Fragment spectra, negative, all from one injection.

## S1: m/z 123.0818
55.019 | 94 [C3H3O- (C5H8 lost)]; 69.034 | 5 [C4H5O- (C4H6 lost)]; 81.035 | 15 [C5H5O- (C3H6 lost)]; 94.030 | 7; 95.014 | 26; 95.050 | 7 [C6H7O- (C2H4 lost)]; 105.071 | 8 [C8H9- (H2O lost)]; 107.050 | 36 [C7H7O- (CH4 lost)]; 121.066 | 46; 123.082 | 100 [C8H11O- (precursor)]
Interpretation: Ion C8H11O-, likely [M-H]- of C8H12O; structure open. Confidence 0.98. Collision energy 27.5.
Possible structures for C8H12O [M-H]- (probability): 3,6-dimethylcyclohexa-1,3-dien-1-ol, CC1=CCC(C)C(O)=C1: 12%; 4,6-dimethylcyclohexa-1,3-dien-1-ol, CC1=CC=C(O)C(C)C1: 12%; 2,6-dimethylcyclohexa-1,3-dien-1-ol, CC1=C(O)C(C)CC=C1: 7%; none of these: 69%

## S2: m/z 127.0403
55.019 | 3 [C3H3O- (C3H4O2 lost)]; 65.040 | 5 [C5H5- (CH2O3 lost)]; 83.050 | 82 [C5H7O- (CO2 lost)]; 84.054 | 4; 127.040 | 100 [C6H7O3- (precursor)]
Interpretation: Ion formula C6H7O3-; adduct and structure open. Confidence 1.00. Collision energy 27.5.

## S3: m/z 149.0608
79.933 | 1; 93.034 | 2 [C6H5O- (C3H4O lost)]; 94.993 | 5; 104.978 | 2; 108.021 | 3 [C6H4O2-•]; 108.929 | 2; 120.889 | 1; 121.030 | 6 [C7H5O2- (C2H4 lost)]; 122.038 | 4 [C7H6O2-•]; 130.042 | 2 [C9H6O-•]; 131.050 | 3 [C9H7O- (H2O lost)]; 134.037 | 2 [C8H6O2-•]; 137.025 | 2; 139.041 | 1; 147.045 | 6; 149.061 | 100 [C9H9O2- (precursor)]
Interpretation: Ion formula C9H9O2-; adduct and structure open. Confidence 1.00. Collision energy 27.5.

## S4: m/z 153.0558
109.030 | 3; 109.066 | 100 [C7H9O- (CO2 lost)]; 110.069 | 4; 111.045 | 8 [C6H7O2- (C2H2O lost)]; 153.056 | 7 [C8H9O3- (precursor)]
Interpretation: Ion C8H9O3-, likely [M-H]- of C8H10O3; structure open. Confidence 0.93. Collision energy 27.5.

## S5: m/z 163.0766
69.065 | 4; 119.050 | 10 [C8H7O- (C2H4O lost)]; 148.053 | 100 [C9H8O2-•]; 149.056 | 6
Interpretation: Ion formula C10H11O2-; adduct and structure open. Confidence 1.00. Collision energy 27.5.

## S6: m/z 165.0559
67.019 | 4 [C4H3O- (C5H6O2 lost)]; 77.040 | 5 [C6H5- (C3H4O3 lost)]; 78.959 | 4; 93.035 | 13 [C6H5O- (C3H4O2 lost)]; 109.030 | 7 [C6H5O2- (C3H4O lost)]; 121.030 | 74 [C7H5O2- (C2H4O lost)]; 122.038 | 27 [C7H6O2-•]; 137.025 | 19 [C7H5O3- (C2H4 lost)]; 149.010 | 3; 149.025 | 11 [C8H5O3- (CH4 lost)]; 150.032 | 100 [C8H6O3-•]; 151.036 | 4; 165.056 | 8 [C9H9O3- (precursor)]
Interpretation: Ion formula C9H9O3-; adduct and structure open. Confidence 1.00. Collision energy 27.5.

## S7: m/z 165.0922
59.014 | 11 [C2H3O2-]; 65.003 | 7 [C4HO-]; 69.057 | 8; 79.019 | 5 [C5H3O- (C5H10O lost)]; 81.035 | 100 [C5H5O- (C5H8O lost)]; 92.998 | 4; 93.035 | 3; 101.061 | 8 [C5H9O2- (C5H4 lost)]; 121.030 | 37 [C7H5O2- (C3H8 lost)]; 121.066 | 3; 122.038 | 12 [C7H6O2-•]; 123.082 | 29 [C8H11O- (C2H2O lost)]; 136.053 | 5; 137.024 | 5; 150.032 | 3; 165.092 | 94 [C10H13O2- (precursor)]
Interpretation: Ion formula C10H13O2-; adduct and structure open. Confidence 1.00. Collision energy 27.5.

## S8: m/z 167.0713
123.082 | 100 [C8H11O- (CO2 lost)]; 124.085 | 4; 125.061 | 7 [C7H9O2- (C2H2O lost)]; 167.071 | 9 [C9H11O3- (precursor)]
Interpretation: Ion formula C9H11O3-; adduct and structure open. Confidence 1.00. Collision energy 27.5.

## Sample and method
Study organism: Callistemon rigidus
Instrument: Q Exactive
Study: Reference metabolome of Callistemon rigidus, several tissues, redundant spectra removed
